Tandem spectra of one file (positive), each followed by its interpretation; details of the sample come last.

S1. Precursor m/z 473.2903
OTHER PEAKS (0-25%):
437.269 [C28H37O4+ loss of 2 H2O] 203.180 [C15H23+] 183.029 [C8H7O5+]
MAIN PEAKS (25-100%):
455.280 [C28H39O5+ loss of H2O] 253.107 [C13H17O5+] 197.045 [C9H9O5+] 179.034 [C9H7O4+] 147.117 [C11H15+] 133.101 [C10H13+] 119.086 [C9H11+]
Annotation: Ion formula C28H41O6+; adduct and structure open. Confidence 0.99. RT 1118 s.

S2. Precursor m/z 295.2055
OTHER PEAKS (0-25%):
253.195 [C19H25+ loss of C2H2O] 251.180 [C19H23+ loss of C2H4O] 237.164 [C18H21+ loss of C3H6O] 213.127 [C15H17O+ loss of C6H10] 197.133 [C15H17+ loss of C6H10O] 195.117 [C15H15+] 183.117 [C14H15+] 143.086 [C11H11+]
MAIN PEAKS (25-100%):
295.205 [precursor] 157.101 [C12H13+]
Annotation: Best ion formula, uncertain: C21H27O+. Confidence 0.70. RT 1126 s.

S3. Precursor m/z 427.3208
OTHER PEAKS (0-25%):
427.322 [precursor] 391.299 [C28H39O+ loss of 2 H2O] 267.174 [C19H23O+] 227.144 [C16H19O+] 163.148 [C12H19+] 107.085 [C8H11+] 83.086 [C6H11+]
MAIN PEAKS (25-100%):
409.311 [C28H41O2+ loss of H2O] 285.185 [C19H25O2+] 81.070 [C6H9+]
Annotation: Ion formula C28H43O3+; adduct and structure open. Confidence 1.00. RT 1121 s.

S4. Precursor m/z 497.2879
OTHER PEAKS (0-25%):
353.209 [C21H30NaO3+] 325.215 [C20H30NaO2+] 212.945 96.912
MAIN PEAKS (25-100%):
497.288 [precursor] 371.220 [C21H32NaO4+]
Annotation: Ion formula C28H42NaO6+; adduct and structure open. Confidence 0.97. RT 1060 s.

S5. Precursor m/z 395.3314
MAIN PEAKS (25-100%):
395.331 [precursor] 377.321 [C28H41+ loss of H2O] 311.237 [C22H31O+ loss of C6H12] 293.227 [C22H29+] 253.195 [C19H25+] 251.180 [C19H23+] 211.148 [C16H19+] 199.148 [C15H19+] 125.132 [C9H17+] 83.086 [C6H11+]
Annotation: Ion formula C28H43O+; adduct and structure open. Class: Steroids and steroid derivatives. Confidence 1.00. RT 1100 s.
Ranked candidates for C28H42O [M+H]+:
- CC(C)C(C)C=CC(C)C1CC=C2C3=C(CCC21C)C1(C)CCC(O)CC1=CC3, p=10%
- not listed, p=90%

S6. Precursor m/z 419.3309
OTHER PEAKS (0-25%):
295.206 [C21H27O+] 293.190 [C21H25O+] 275.180 [C21H23+] 209.133 [C16H17+] 81.070 [C6H9+]
MAIN PEAKS (25-100%):
419.331 [precursor] 401.321 [C30H41+ loss of H2O] 375.305 [C28H39+ loss of C2H4O] 249.164 [C19H21+] 223.148 [C17H19+]
Annotation: Ion formula C30H43O+; adduct and structure open. Confidence 0.97. RT 1081 s.

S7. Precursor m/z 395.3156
OTHER PEAKS (0-25%):
331.300 [C23H39O+ loss of CH2O2 + H2O] 141.091 [C8H13O2+] 107.086 [C8H11+] 83.086 [C6H11+]
MAIN PEAKS (25-100%):
377.305 [C24H41O3+ loss of H2O] 187.097 [C9H15O4+] 123.081 [C8H11O+] 113.060 [C6H9O2+] 95.086 [C7H11+] 85.065 [C5H9O+]
Annotation: Ion formula C24H43O4+; adduct and structure open. Confidence 0.98. RT 1106 s.

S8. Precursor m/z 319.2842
OTHER PEAKS (0-25%):
153.054 151.097 [C6H15O4+] 133.086 85.101 [C6H13+]
MAIN PEAKS (25-100%):
89.060
Annotation: Ion formula C18H39O4+; adduct and structure open. Class: Organooxygen compounds. Confidence 1.00. RT 1062 s.

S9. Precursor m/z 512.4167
OTHER PEAKS (0-25%):
495.390 [C26H55O8+ loss of NH3] 327.202 [C14H31O8+] 177.112 [C8H17O4+] 85.101 [C6H13+]
MAIN PEAKS (25-100%):
133.086 [C6H13O3+] 89.060 [C4H9O2+]
Annotation: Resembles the [M+NH4]+ spectrum of Polidocanol (CCCCCCCCCCCCOCCOCCOCCOCCOCCOCCOCCOCCOCCO, m/z 600.4681); the precursor differs by -C4H8O2. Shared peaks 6, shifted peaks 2. Ion C26H58NO8+, neutral C26H54O8. The formula is firmer than the structure. RT 1057 s.

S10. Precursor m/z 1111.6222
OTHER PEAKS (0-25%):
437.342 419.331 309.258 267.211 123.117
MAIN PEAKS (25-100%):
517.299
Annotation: Not annotated. RT 1095 s.

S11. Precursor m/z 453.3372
MAIN PEAKS (25-100%):
453.338 [precursor] 435.324 [C30H43O2+ loss of H2O] 417.315 [C30H41O+ loss of 2 H2O] 405.317 [C29H41O+ loss of CH4O2] 327.196 [C21H27O3+] 309.258 [C23H33+] 301.180 [C19H25O3+] 265.159 [C19H21O+] 157.101 [C12H13+] 109.101 [C8H13+]
Annotation: Ion formula C30H45O3+; adduct and structure open. Class: Steroids and steroid derivatives. Confidence 1.00. RT 1104 s.

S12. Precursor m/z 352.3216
OTHER PEAKS (0-25%):
123.117 [C9H15+] 121.101 [C9H13+] 114.055 109.101 [C8H13+] 83.086 [C6H11+]
MAIN PEAKS (25-100%):
352.322 [precursor] 335.295 [C22H39O2+ loss of NH3] 95.086 [C7H11+] 88.076 81.070 [C6H9+]
Annotation: Ion formula C22H42NO2+; adduct and structure open. Confidence 1.00. RT 1115 s.

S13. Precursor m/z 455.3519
OTHER PEAKS (0-25%):
425.342 [C29H45O2+ loss of CH2O]
MAIN PEAKS (25-100%):
455.351 [precursor] 437.343 [C30H45O2+ loss of H2O] 419.332 [C30H43O+ loss of 2 H2O] 413.341 [C28H45O2+ loss of C2H2O] 367.264 [C25H35O2+ loss of C5H12O] 349.252 259.170 [C17H23O2+] 241.158 [C17H21O+] 95.086 [C7H11+]
Annotation: Best ion formula, uncertain: C30H47O3+. Confidence 0.69. RT 1121 s.

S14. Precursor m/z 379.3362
OTHER PEAKS (0-25%):
147.117 [C11H15+]
MAIN PEAKS (25-100%):
379.336 [precursor] 253.195 [C19H25+] 159.117 [C12H15+] 145.101 [C11H13+] 125.133 [C9H17+] 107.086 [C8H11+] 95.086 [C7H11+] 83.086 [C6H11+] 81.070 [C6H9+]
Annotation: Ion formula C28H43+; adduct and structure open. Class: Steroids and steroid derivatives. Confidence 1.00. RT 1086 s.
Ranked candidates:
- Ergosterol, CC(C)C(C)C=CC(C)C1CCC2C3=CC=C4CC(O)CCC4(C)C3CCC21C as [M+H-H2O]+, p=26%
- CC(C)C(C)C=CC(C)C1CCC2C3C(O)C=C4CC(O)CCC4(C)C3CCC12C as [M+H-2H2O]+, p=8%
- CC1=C(C=CC2=CCCC3(C)C2CCC3C(C)C=CC(C)C(C)C)CC(O)CC1 as [M+H-H2O]+, p=4%
- ergosta-7,22-diene-3beta,6beta-diol, CC(C)C(C)C=CC(C)C1CCC2C3=CC(O)C4CC(O)CCC4(C)C3CCC21C as [M+H-2H2O]+, p=3%
- not listed, p=59%

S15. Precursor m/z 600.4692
OTHER PEAKS (0-25%):
583.444 467.299 426.492 235.202 212.018 177.112 [C8H17O4+] 117.091 [C6H13O2+] 85.101 [C6H13+]
MAIN PEAKS (25-100%):
133.086 [C6H13O3+] 89.060 [C4H9O2+]
Annotation: Formula C30H62O10, ion [M+NH4]+. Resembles Polidocanol (CCCCCCCCCCCCOCCOCCOCCOCCOCCOCCOCCOCCOCCO) but not peak for peak; possibly an isomer. Chain isomers are possible. Class: Organic oxygen compounds > Organooxygen compounds. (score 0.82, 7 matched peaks). RT 1055 s.

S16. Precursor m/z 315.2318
OTHER PEAKS (0-25%):
191.107 [C12H15O2+] 149.133 [C11H17+] 145.101 [C11H13+] 121.101 [C9H13+] 107.086 [C8H11+] 95.086 [C7H11+] 93.070 [C7H9+] 83.086 [C6H11+] 81.070 [C6H9+]
MAIN PEAKS (25-100%):
315.232 [precursor]
Annotation: Ion formula C21H31O2+; adduct and structure open. Confidence 0.99. RT 1117 s.

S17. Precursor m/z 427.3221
OTHER PEAKS (0-25%):
427.318 [precursor] 391.301 [C28H39O+ loss of 2 H2O] 275.164 [C17H23O3+] 157.101 [C12H13+]
MAIN PEAKS (25-100%):
409.310 [C28H41O2+ loss of H2O] 267.174 [C19H23O+] 191.107 [C12H15O2+] 187.112 [C13H15O+] 175.112 [C12H15O+] 173.096 [C12H13O+]
Annotation: Ion formula C28H43O3+; adduct and structure open. Confidence 1.00. RT 1082 s.

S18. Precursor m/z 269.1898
OTHER PEAKS (0-25%):
227.180 [C17H23+ loss of C2H2O] 199.148 [C15H19+ loss of C4H6O] 185.133 [C14H17+ loss of C5H8O] 159.117 [C12H15+] 145.101 [C11H13+] 111.081 [C7H11O+] 83.086 [C6H11+]
MAIN PEAKS (25-100%):
269.190 [precursor] 171.117 [C13H15+ loss of C6H10O] 157.101 [C12H13+]
Annotation: Ion formula C19H25O+; adduct and structure open. Confidence 1.00. RT 1125 s.

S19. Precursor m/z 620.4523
OTHER PEAKS (0-25%):
585.415 [C36H57O6+ loss of H2O + NH3] 271.206 [C19H27O+] 269.226 [C20H29+] 183.117 [C14H15+] 159.117 [C12H15+] 157.101 [C12H13+]
MAIN PEAKS (25-100%):
423.362 [C30H47O+] 405.352 309.257 [C23H33+] 297.221 [C21H29O+]
Annotation: C36H62NO7+; most likely C36H58O7 as [M+NH4]+. No structure assigned. Confidence 0.97. RT 1098 s.

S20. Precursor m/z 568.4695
OTHER PEAKS (0-25%):
504.452 [C31H58N3O2+ loss of CH2O2 + H2O] 352.358 [C23H46NO+] 217.119 [C9H17N2O4+] 203.103 [C8H15N2O4+] 199.109 [C9H15N2O3+] 185.092 [C8H13N2O3+] 153.102 [C8H13N2O+] 139.087 [C7H11N2O+]
MAIN PEAKS (25-100%):
568.469 [precursor] 550.459 [C32H60N3O4+ loss of H2O]
Annotation: Level 4: C32H61N3O5 | [M+H]+. RT 1065 s.

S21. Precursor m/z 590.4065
OTHER PEAKS (0-25%):
411.326 [C28H43O2+] 309.219 283.239 269.221 269.190 [C19H25O+] 159.116 109.101 [C8H13+]
MAIN PEAKS (25-100%):
393.315 [C28H41O+] 267.174 [C19H23O+] 241.160 [C17H21O+]
Annotation: C34H56NO7+; most likely C34H52O7 as [M+NH4]+. No structure assigned. Confidence 0.93. RT 1057 s.

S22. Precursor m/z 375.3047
OTHER PEAKS (0-25%):
235.148 [C18H19+] 221.133 [C17H17+] 209.133 [C16H17+] 207.117 [C16H15+] 195.116 [C15H15+]
MAIN PEAKS (25-100%):
375.305 [precursor] 277.195 [C21H25+ loss of C7H14] 251.180 [C19H23+] 249.164 [C19H21+] 223.149 [C17H19+]
Annotation: Ion formula C28H39+; adduct and structure open. Confidence 0.93. RT 1072 s.

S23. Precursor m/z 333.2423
OTHER PEAKS (0-25%):
163.148 [C12H19+] 121.101 [C9H13+] 93.070 [C7H9+]
MAIN PEAKS (25-100%):
333.242 [precursor] 315.232 [C21H31O2+ loss of H2O] 191.106 [C12H15O2+] 149.133 [C11H17+] 107.086 [C8H11+] 95.086 [C7H11+] 83.086 [C6H11+]
Annotation: Ion formula C21H33O3+; adduct and structure open. Confidence 1.00. RT 1124 s.

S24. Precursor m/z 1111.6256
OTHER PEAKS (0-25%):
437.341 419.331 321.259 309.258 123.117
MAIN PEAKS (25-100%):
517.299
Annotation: Not annotated. RT 1092 s.

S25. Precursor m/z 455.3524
OTHER PEAKS (0-25%):
361.290 [C27H37+ loss of C3H10O3] 343.228 [C22H31O3+] 269.226 [C20H29+] 199.149 [C15H19+] 171.117 [C13H15+] 145.102 [C11H13+] 143.085 [C11H11+]
MAIN PEAKS (25-100%):
455.352 [precursor] 329.211 [C21H29O3+] 157.101 [C12H13+]
Annotation: Ion formula C30H47O3+; adduct and structure open. Confidence 0.99. RT 1067 s.

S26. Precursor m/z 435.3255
OTHER PEAKS (0-25%):
405.317 [C29H41O+ loss of CH2O] 393.279 [C27H37O2+ loss of C3H6] 277.195 [C21H25+] 249.163 [C19H21+] 235.148 [C18H19+] 209.133 [C16H17+] 195.117 [C15H15+] 95.086 [C7H11+]
MAIN PEAKS (25-100%):
435.326 [precursor] 251.180 [C19H23+]
Annotation: Ion formula C30H43O2+; adduct and structure open. Confidence 0.98. RT 1109 s.

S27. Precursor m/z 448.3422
OTHER PEAKS (0-25%):
359.295 [C24H39O2+ loss of C3H7NO2] 331.299 [C23H39O+] 242.138 [C12H20NO4+] 107.086 [C8H11+]
MAIN PEAKS (25-100%):
448.342 [precursor] 303.268 [C21H35O+] 212.128 [C11H18NO3+] 123.080 [C8H11O+] 95.086 [C7H11+] 81.070 [C6H9+]
Annotation: Ion formula C27H46NO4+; adduct and structure open. Confidence 0.99. RT 1078 s.

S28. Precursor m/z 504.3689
OTHER PEAKS (0-25%):
333.243 [C21H33O3+] 245.154 [C16H21O2+] 219.211 [C16H27+] 191.107 [C12H15O2+] 149.133 [C11H17+] 145.102 [C11H13+] 121.101 [C9H13+] 107.086 [C8H11+] 83.086 [C6H11+]
MAIN PEAKS (25-100%):
315.232 [C21H31O2+]
Annotation: Ion formula C30H50NO5+; adduct and structure open. Confidence 0.96. RT 1119 s.

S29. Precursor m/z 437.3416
OTHER PEAKS (0-25%):
209.133 [C16H17+] 197.133 [C15H17+] 183.117 [C14H15+] 157.101 [C12H13+] 145.101 [C11H13+]
MAIN PEAKS (25-100%):
437.342 [precursor] 419.331 [C30H43O+ loss of H2O] 407.330 [C29H43O+ loss of CH2O] 311.200 [C21H27O2+] 269.226 [C20H29+]
Annotation: Ion formula C30H45O2+; adduct and structure open. Confidence 1.00. RT 1066 s.

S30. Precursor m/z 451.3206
OTHER PEAKS (0-25%):
421.310 [C29H41O2+ loss of CH2O] 403.300 [C29H39O+ loss of CH4O2] 327.196 [C21H27O3+] 277.159 [C20H21O+] 209.132 [C16H17+] 207.118 [C16H15+] 109.101 [C8H13+] 95.086 [C7H11+] 83.086 [C6H11+]
MAIN PEAKS (25-100%):
451.321 [precursor]
Annotation: Ion formula C30H43O3+; adduct and structure open. Confidence 0.99. RT 1078 s.

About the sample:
Species: Fusarium culmorum
Acquired on: Q-Exactive
Preparation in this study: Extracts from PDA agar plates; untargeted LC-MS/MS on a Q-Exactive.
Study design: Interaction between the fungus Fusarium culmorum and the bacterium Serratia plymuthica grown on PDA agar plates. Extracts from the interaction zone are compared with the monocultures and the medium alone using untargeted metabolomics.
Treatment: monoculture
Medium: PDA agar
Project: Fusarium - Serratia Interaction
